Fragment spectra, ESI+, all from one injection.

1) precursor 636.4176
[619.3885;69 447.3491;26 337.2229;20 327.2010;24 316.1374;130 315.1339;155 292.1948;25 283.1759;30 239.1494;26 231.1593;58[C12H23O4+] 221.1389;23 195.1228;25 187.1333;129[C10H19O3+] 177.1125;173[C8H17O4+] 175.0969;19 151.0964;34 143.1069;148[C8H15O2+] 133.0861;768[C6H13O3+] 131.0704;39 117.0917;26 113.0962;24 107.0707;26 99.0806;240[C6H11O+] 99.0442;25 89.0599;999[C4H9O2+] 87.0443;174[C4H7O2+] 83.0857;21 81.0702;133[C6H9+]]
Call: Ion C28H62NO14+, likely [M+NH4]+ of C28H58O14; structure open. tR 5.5 min.

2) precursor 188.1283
[188.1284;999[C9H18NO3+ (precursor)] 174.1128;548[C8H16NO3+] 170.1177;65[C9H16NO2+] 156.1022;315[C8H14NO2+] 146.0814;20 142.0858;22 128.1433;16 128.1071;22 128.0710;24 126.0550;7 125.0961;88[C8H13O+] 119.0342;90 114.0915;654[C6H12NO+] 114.0552;14 105.0703;13 101.0235;65[C4H5O3+] 100.1123;15 97.1015;7 88.1123;363[C5H14N+] 84.0447;13 83.0858;20]
Call: Ion C9H18NO3+, likely [M+H]+ of C9H17NO3; structure open. tR 5.5 min.
Chance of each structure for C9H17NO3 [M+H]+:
  methyl 3-(3-methylbutylamino)-3-oxopropanoate, COC(=O)CC(=O)NCCC(C)C 0.11
  not listed 0.89

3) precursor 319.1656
[301.1449;11 301.1159;13 287.1389;48[C16H19N2O3+] 269.1287;68[C16H17N2O2+] 255.1382;11 241.1327;11 213.1022;14 212.0940;19 196.0971;209[C10H14NO3+] 184.0971;72[C9H14NO3+] 166.0869;11 164.0708;999[C9H10NO2+] 157.1016;11 152.0709;322[C8H10NO2+] 150.0553;19 136.0759;534[C8H10NO+] 124.0758;44[C7H10NO+] 122.0601;28 93.0700;11]
Call: Ion C17H23N2O4+, likely [M+H]+ of C17H22N2O4; structure open. tR 5.5 min.

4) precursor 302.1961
[285.1696;106[C15H25O5+] 285.1331;83 270.1324;160 267.1593;999[C15H23O4+] 267.1235;205 249.1488;671[C15H21O3+] 239.1276;97[C13H19O4+] 231.1380;136[C15H19O2+] 221.1537;250[C14H21O2+] 221.1188;111 211.0966;120 207.1021;84[C12H15O3+] 203.1433;550[C14H19O+] 203.1071;106[C13H15O2+] 193.0862;94 175.1484;87[C13H19+] 165.0912;189[C10H13O2+] 141.0911;342[C8H13O2+] 138.0915;108 135.0806;73[C9H11O+] 123.0805;83[C8H11O+] 121.1014;86[C9H13+] 115.0754;164[C6H11O2+] 109.0649;279[C7H9O+] 107.0855;107[C8H11+] 83.0494;161[C5H7O+] 81.0701;210[C6H9+] 79.0545;114[C6H7+]]
Call: Ion C15H28NO5+, likely [M+NH4]+ of C15H24O5; structure open. tR 5.7 min.

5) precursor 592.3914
[575.3647;206[C26H55O13+] 557.3542;16 447.3487;28 327.2024;19 293.1959;14[C14H29O6+] 283.1754;41 249.1700;15[C12H25O5+] 239.1493;80 231.1595;26 221.1386;35[C10H21O5+] 195.1233;30 187.1333;66 177.1124;214[C8H17O4+] 175.0968;24[C8H15O4+] 151.0966;22 143.1069;92 133.0861;799[C6H13O3+] 131.0704;43[C6H11O3+] 117.0912;13[C6H13O2+] 113.0963;33 107.0703;21 99.0806;267 99.0443;20 89.0599;999[C4H9O2+] 87.0443;155[C4H7O2+] 85.0651;14 83.0858;14 81.0702;79]
Call: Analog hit: dodecaethylene glycol | OCCOCCOCCOCCOCCOCCOCCOCCOCCOCCOCCOCCO | [M+NH4]+ | delta +28.0313 | +C2H4. 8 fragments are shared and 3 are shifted. Likely C26H54O13, observed as [M+NH4]+. The link is tentative. tR 5.4 min.

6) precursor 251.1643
[251.1646;999[C15H23O3+ (precursor)] 233.1536;230[C15H21O2+] 233.1176;310 205.1223;283[C13H17O2+] 191.1067;316[C12H15O2+] 187.1120;186[C13H15O+] 181.1226;350[C11H17O2+] 173.0963;216[C12H13O+] 163.1121;778[C11H15O+] 159.1172;181[C12H15+] 151.0756;296[C9H11O2+] 149.0963;163[C10H13O+] 145.1014;313[C11H13+] 137.0963;433[C9H13O+] 133.1014;189[C10H13+] 133.0862;159 131.0857;220[C10H11+] 125.0599;454[C7H9O2+] 121.1013;184[C9H13+] 119.0856;185[C9H11+] 109.0650;270[C7H9O+] 107.0857;210[C8H11+] 105.0700;206[C8H9+] 95.0492;218[C6H7O+] 93.0701;180[C7H9+] 89.0599;686 83.0494;150[C5H7O+] 81.0701;147[C6H9+]]
Call: Ion C15H23O3+, likely [M+H]+ of C15H22O3; structure open. tR 5.6 min.

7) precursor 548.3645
[531.3384;190[C24H51O12+] 447.3459;34 443.2854;27 425.2754;23 293.1967;25 283.1743;45 249.1702;35 239.1493;51[C10H23O6+] 231.1599;33 221.1385;24 195.1233;25 187.1330;233[C10H19O3+] 177.1125;171[C8H17O4+] 151.0970;22 143.1069;225[C8H15O2+] 133.0861;657[C6H13O3+] 131.0704;45[C6H11O3+] 117.0910;59[C6H13O2+] 113.0962;26 107.0702;38 99.0805;369[C6H11O+] 99.0442;70[C5H7O2+] 89.0599;999[C4H9O2+] 87.0442;195[C4H7O2+] 85.0650;23 83.0858;35 81.0702;167[C6H9+] 79.0547;30]
Call: Ion C24H54NO12+, likely [M+NH4]+ of C24H50O12; structure open. tR 5.2 min.

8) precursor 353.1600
[353.1585;733[C18H25O7+ (precursor)] 335.1855;354 335.1492;857[C18H23O6+] 317.1755;369 317.1386;999[C18H21O5+] 307.1544;336[C17H23O5+] 289.1440;766[C17H21O4+] 275.1286;382[C16H19O4+] 271.1330;521[C17H19O3+] 257.1172;345[C16H17O3+] 243.1379;411[C16H19O2+] 229.1226;438[C15H17O2+] 215.1073;404[C14H15O2+] 201.1281;370[C14H17O+] 187.1120;460[C13H15O+] 173.0964;428[C12H13O+] 159.1167;409[C12H15+] 157.1014;351[C12H13+] 149.0962;326[C10H13O+] 145.1014;377[C11H13+] 143.0341;869[C6H7O4+] 123.0805;353[C8H11O+] 122.0601;330 119.0855;438[C9H11+] 109.0650;388[C7H9O+] 107.0856;342[C8H11+] 93.0699;398[C7H9+] 83.0493;328[C5H7O+]]
Call: Ion C18H25O7+, likely [M+H]+ of C18H24O7; structure open. tR 5.7 min.
Chance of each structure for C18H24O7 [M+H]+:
  C=C(C)C1C2OC(=O)C1C1(O)C3OC3C3(CCC(C)(O)O3)C1(C)C2O 0.06
  CC1C2OC3=C(C(=O)OC3(C)O)C(=O)C1(C)C1CCCCC1(O)C2O 0.05
  not listed 0.89

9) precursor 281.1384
[281.1375;583[C15H21O5+ (precursor)] 263.1642;196 263.1282;999[C15H19O4+] 253.1101;263 245.1163;189 236.1282;175 235.1332;332[C14H19O3+] 221.1172;555[C13H17O3+] 217.1227;425[C14H17O2+] 203.1063;224[C13H15O2+] 189.0910;144[C12H13O2+] 179.0705;207[C10H11O3+] 175.1121;202[C12H15O+] 161.0963;238[C11H13O+] 157.1014;153[C12H13+] 147.0806;166[C10H11O+] 137.0236;205[C7H5O3+] 135.0805;155[C9H11O+] 133.1013;155[C10H13+] 127.1119;333[C8H15O+] 119.0857;159[C9H11+] 113.0234;301[C5H5O3+] 111.0806;546[C7H11O+] 109.1014;225[C8H13+] 107.0857;214[C8H11+] 105.0700;162[C8H9+] 93.0700;176[C7H9+] 83.0494;146[C5H7O+]]
Call: Level 4: C15H21O5+. tR 5.2 min.

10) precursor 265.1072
[265.1066;194[C14H17O5+ (precursor)] 247.1326;201 229.1224;116 219.1379;144 219.1019;113[C13H15O3+] 207.0654;604[C11H11O4+] 205.1228;135 201.1274;114 187.1119;129[C13H15O+] 177.0914;72[C11H13O2+] 173.1325;80 173.0965;89[C12H13O+] 163.0752;73[C10H11O2+] 161.0963;87[C11H13O+] 159.1172;161[C12H15+] 159.0810;77[C11H11O+] 149.1328;90[C11H17+] 149.0967;91[C10H13O+] 149.0236;999[C8H5O3+] 145.1013;94[C11H13+] 135.0805;70[C9H11O+] 131.0858;97[C10H11+] 121.1013;82[C9H13+] 119.0856;116[C9H11+] 109.0649;69[C7H9O+] 107.0856;137[C8H11+] 105.0702;79[C8H9+] 93.0700;84[C7H9+]]
Call: The ion is C14H17O5+. tR 5.6 min.

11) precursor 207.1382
[207.1384;887[C13H19O2+ (precursor)] 189.1275;825[C13H17O+] 189.0907;496 189.0549;285 165.0912;167[C10H13O2+] 161.1326;225[C12H17+] 161.0963;604[C11H13O+] 161.0600;666 151.0756;196[C9H11O2+] 149.0963;662[C10H13O+] 149.0235;346 147.1170;335[C11H15+] 147.0806;527[C10H11O+] 143.0857;161[C11H11+] 133.1012;368[C10H13+] 133.0650;178[C9H9O+] 123.1170;452[C9H15+] 123.0807;180[C8H11O+] 121.1014;196[C9H13+] 119.0857;493[C9H11+] 109.0649;183[C7H9O+] 107.0857;253[C8H11+] 105.0700;360[C8H9+] 95.0856;143[C7H11+] 93.0701;173[C7H9+] 91.0543;215[C7H7+] 85.0286;999[C4H5O2+] 81.0701;152[C6H9+]]
Call: The ion is C13H19O2+. tR 5.2 min.
Chance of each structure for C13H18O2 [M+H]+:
  CC1=C(C(=O)C=CCO)C(C)(C)CC=C1 0.16
  CC(=O)C=C(O)C1=C(C)C=CCC1(C)C 0.09
  not listed 0.75

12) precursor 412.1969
[412.1956;233[C20H30NO8+ (precursor)] 395.1714;612[C20H27O8+] 377.1988;230 377.1596;999[C20H25O7+] 377.1139;203 359.1870;227 359.1490;700[C20H23O6+] 349.1650;414[C19H25O6+] 341.1388;235[C20H21O5+] 335.1484;286[C18H23O6+] 331.1908;176 331.1538;642[C19H23O5+] 317.1387;258[C18H21O5+] 315.1588;158[C19H23O4+] 314.2687;733 313.1431;424[C19H21O4+] 303.1592;232[C18H23O4+] 299.1281;167[C18H19O4+] 289.1439;184[C17H21O4+] 285.1484;382[C18H21O3+] 271.1327;252[C17H19O3+] 267.1385;160[C18H19O2+] 243.1381;196[C16H19O2+] 203.1066;153[C13H15O2+] 173.0962;156[C12H13O+] 159.0808;154[C11H11O+] 133.1012;157[C10H13+] 119.0860;153[C9H11+]]
Call: Ion C20H30NO8+, likely [M+NH4]+ of C20H26O8; structure open. tR 5.7 min.

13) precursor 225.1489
[225.1480;271[C13H21O3+ (precursor)] 207.1381;184[C13H19O2+] 207.1018;133 193.0986;111 189.1276;151[C13H17O+] 183.1382;392[C11H19O2+] 179.1068;159[C11H15O2+] 176.0708;197 167.1069;374[C10H15O2+] 165.1277;173[C11H17O+] 165.0912;111[C10H13O2+] 161.1328;105[C12H17+] 161.0963;108[C11H13O+] 151.0757;117[C9H11O2+] 149.0963;239[C10H13O+] 147.1169;136[C11H15+] 137.0963;93[C9H13O+] 133.1012;105[C10H13+] 125.0962;132[C8H13O+] 123.1169;180[C9H15+] 123.0805;293[C8H11O+] 121.1013;189[C9H13+] 119.0856;174[C9H11+] 109.0649;337[C7H9O+] 107.0856;401[C8H11+] 105.0700;120[C8H9+] 99.0442;999[C5H7O2+] 95.0856;102[C7H11+]]
Call: The ion is C13H21O3+. tR 5.3 min.

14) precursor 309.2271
[309.2247;63[C15H33O6+ (precursor)] 291.1598;131 291.1245;131 277.1457;121 273.1491;87 273.1143;63 263.1274;93 245.1540;84 245.1171;120 231.1376;83 231.1015;84 217.1225;97 203.1065;97 189.0910;72 175.1332;188[C9H19O3+] 171.1169;65 161.0963;75[C11H13O+] 157.1016;75[C12H13+] 147.0807;62[C10H11O+] 145.1017;70[C11H13+] 133.1012;68[C10H13+] 131.0858;78[C10H11+] 119.0858;70[C9H11+] 117.0911;999[C6H13O2+] 115.0756;72[C6H11O2+] 107.0857;68[C8H11+] 99.0805;62[C6H11O+] 81.0700;79[C6H9+]]
Call: Ion C15H33O6+, likely [M+H]+ of C15H32O6; structure open. tR 5.5 min.

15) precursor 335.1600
[317.1772;15 317.1399;25 303.1329;15 289.1436;19 271.1333;17 243.1364;13 229.1221;15 206.1178;23 182.0815;737[C9H12NO3+] 172.0682;18 171.0654;15 164.0708;999[C9H10NO2+] 150.0915;12 145.1015;12 136.0759;133[C8H10NO+] 133.1016;11 122.0602;100[C7H8NO+] 119.0857;12 109.0650;11 105.0699;12 94.0653;12 93.0702;11 81.0702;11]
Call: The ion is C17H23N2O5+. tR 5.4 min.
Chance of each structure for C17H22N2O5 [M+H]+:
  CC(=O)c1c(C)[nH]c(C(=O)N2CC3COCCC3(C(=O)O)C2)c1C 0.18
  not listed 0.82

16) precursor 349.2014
[349.2023;999[C20H29O5+ (precursor)] 331.1913;324[C20H27O4+] 331.1551;271 285.1491;175[C18H21O3+] 275.1282;279[C16H19O4+] 257.1162;214 229.1219;180[C15H17O2+] 215.1071;315[C14H15O2+] 211.1120;207 187.1119;299[C13H15O+] 181.1223;277[C11H17O2+] 173.0963;184[C12H13O+] 163.1120;763[C11H15O+] 161.0966;206[C11H13O+] 151.0755;535[C9H11O2+] 145.1012;165[C11H13+] 133.1013;188[C10H13+] 125.0598;217[C7H9O2+] 123.0806;338[C8H11O+] 119.0857;177[C9H11+] 113.0234;609[C5H5O3+] 109.0650;208[C7H9O+] 107.0857;228[C8H11+] 105.0700;167[C8H9+] 99.0442;364[C5H7O2+] 95.0856;297[C7H11+] 85.0286;256[C4H5O2+] 81.0702;296[C6H9+]]
Call: The ion is C20H29O5+. tR 5.6 min.

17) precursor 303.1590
[303.1596;999[C18H23O4+ (precursor)] 285.1490;408[C18H21O3+] 285.1216;123 271.1392;57 271.1109;59 268.1624;361 257.1269;109 250.1520;208 247.0967;772[C14H15O4+] 243.1389;89[C16H19O2+] 243.1125;57 222.1570;75 219.1020;61[C13H15O3+] 217.0860;107[C13H13O3+] 205.0864;69[C12H13O3+] 204.1469;195 187.0757;80[C12H11O2+] 161.0965;79[C11H13O+] 157.1013;61[C12H13+] 151.0392;245[C8H7O3+] 133.1012;62[C10H13+] 119.0856;72[C9H11+] 109.0651;79[C7H9O+] 107.0856;70[C8H11+] 95.0492;53[C6H7O+] 93.0701;68[C7H9+] 83.0494;63[C5H7O+] 81.0702;85[C6H9+]]
Call: The ion is C18H23O4+. tR 5.6 min.

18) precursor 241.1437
[241.1436;398[C13H21O4+ (precursor)] 223.1333;658[C13H19O3+] 205.1227;787[C13H17O2+] 195.1381;100[C12H19O2+] 195.1017;75[C11H15O3+] 187.1120;95[C13H15O+] 181.1225;484[C11H17O2+] 177.1276;400[C12H17O+] 165.0913;384[C10H13O2+] 163.1120;848[C11H15O+] 159.1171;445[C12H15+] 147.0806;299[C10H11O+] 145.1013;220[C11H13+] 137.1326;64[C10H17+] 137.0963;194[C9H13O+] 135.1170;183[C10H15+] 125.0963;929[C8H13O+] 123.0806;415[C8H11O+] 121.1013;335[C9H13+] 119.0857;404[C9H11+] 109.1014;95[C8H13+] 107.0857;999[C8H11+] 105.0701;103[C8H9+] 99.0442;161[C5H7O2+] 95.0857;183[C7H11+] 93.0700;91[C7H9+] 83.0495;65[C5H7O+] 81.0702;118[C6H9+]]
Call: Ion C13H21O4+, likely [M+H]+ of C13H20O4; structure open. tR 5.6 min.

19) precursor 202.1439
[171.1016;26 170.1177;999[C9H16NO2+] 157.1225;23 153.0912;218[C9H13O2+] 152.1071;104[C9H14NO+] 142.1228;146[C8H16NO+] 135.0805;270[C9H11O+] 125.0962;525[C8H13O+] 124.1122;103[C8H14N+] 117.0700;13 111.0805;14 109.1014;22 107.0857;311[C8H11+] 100.1122;23 97.1013;358[C7H13+] 93.0700;48[C7H9+] 86.0602;15 83.0857;110[C6H11+] 81.0701;29 79.0545;73[C6H7+]]
Call: The ion is C10H20NO3+. Likely class: Fatty Acyls. tR 5.6 min.

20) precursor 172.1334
[172.1333;22[C9H18NO2+ (precursor)] 155.1067;195[C9H15O2+] 137.0961;70[C9H13O+] 119.0855;88[C9H11+] 111.0804;41[C7H11O+] 109.1012;999[C8H13+] 95.0856;74[C7H11+] 93.0699;28 91.0543;34 85.0649;25 83.0857;49[C6H11+] 81.0701;60[C6H9+]]
Call: Ion C9H18NO2+, likely [M+NH4]+ of C9H14O2; structure open. tR 5.8 min.

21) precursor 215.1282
[215.1285;183[C11H19O4+ (precursor)] 197.1180;13 183.1023;16 169.1017;13 165.0915;12 159.1019;169[C8H15O3+] 151.0757;37 141.0912;77[C8H13O2+] 137.0960;21 133.1014;16 125.0965;18 123.1169;12 123.0806;78[C8H11O+] 121.0286;12 119.0857;22 109.1015;23 109.0649;16 107.0857;25 105.0701;25 103.0391;221[C4H7O3+] 97.0650;35 95.0857;999[C7H11+] 95.0496;14 93.0701;32 91.0542;15 85.0650;18 81.0702;46[C6H9+] 79.0546;20]
Call: The ion is C11H19O4+. May be an in-source fragment. tR 5.8 min.

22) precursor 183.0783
[183.0784;17[C6H16O4P+ (precursor)] 165.0910;11 155.0469;132[C4H12O4P+] 137.0961;12 127.0156;395[C2H8O4P+] 123.0805;20 116.9947;13 98.9842;999[H4O4P+] 95.0856;13]
Call: Best structure, with high confidence: Triethyl phosphate, CCOP(=O)(OCC)OCC (C6H15O4P, [M+H]+). Likely class: Organic phosphoric acids and derivatives. tR 5.4 min.
Chance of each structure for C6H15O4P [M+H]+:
  Triethyl phosphate, CCOP(=O)(OCC)OCC 0.98
  not listed 0.02

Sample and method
Source given for the study: environmental samples
MS platform: Q Exactive
Study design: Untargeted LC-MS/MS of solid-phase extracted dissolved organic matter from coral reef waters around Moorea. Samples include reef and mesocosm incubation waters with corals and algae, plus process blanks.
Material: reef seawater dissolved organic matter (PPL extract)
Extract: solid-phase extraction (PPL)
Setting: coral reef, Moorea
Project: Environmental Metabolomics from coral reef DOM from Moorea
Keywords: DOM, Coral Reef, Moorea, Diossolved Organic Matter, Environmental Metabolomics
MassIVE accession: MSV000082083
